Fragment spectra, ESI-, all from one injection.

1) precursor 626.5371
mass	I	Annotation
253.254	54	C17H33O-
580.532	999	C36H70NO4- (CH2O2 lost)
581.534	63
ID: Level 4: C37H72NO6-.

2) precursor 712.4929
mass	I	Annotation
78.959	201	O3P-
253.217	568	C16H29O2-
279.233	999	C18H31O2-
712.491	630	C39H71NO8P- precursor
ID: Ion C39H71NO8P-, likely [M-H]- of C39H72NO8P; structure open. Class: Glycerophospholipids. Confidence 0.99.

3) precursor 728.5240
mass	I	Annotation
80.948	50
269.248	246	C17H33O2-
279.233	696	C18H31O2-
728.524	999	C40H75NO8P- precursor
ID: Ion C40H75NO8P-, likely [M-H]- of C40H76NO8P; structure open. Class: Glycerophospholipids. Confidence 0.99.

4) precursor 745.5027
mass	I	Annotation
152.996	39	C3H6O5P-
255.233	152	C16H31O2-
279.233	386	C18H31O2-
745.503	999	C40H74O10P- precursor
ID: Ion C40H74O10P-, likely [M-H]- of C40H75O10P; structure open. Confidence 1.00.

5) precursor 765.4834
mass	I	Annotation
80.965	368	HO3S-
85.055	51
94.981	86	CH3O3S-
134.976	35	C3H3O4S-
148.991	35	C4H5O4S-
152.986	32	C3H5O5S-
164.986	59	C4H5O5S-
202.079	35
225.007	55	C6H9O7S-
765.483	999	C39H73O12S- precursor
ID: Level 3: SQDG 30:0 | C39H74O12S | [M-H]-. Sum composition; the individual chains are not resolved.

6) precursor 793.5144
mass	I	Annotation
94.981	14	CH3O3S-
164.986	26	C4H5O5S-
202.079	25
225.007	77	C6H9O7S-
537.274	30	C25H45O10S-
793.514	999	C41H77O12S- precursor
ID: SQDG 32:0, C41H78O12S, [M-H]-; sulfoquinovosyldiacylglycerol by its class-specific fragments.
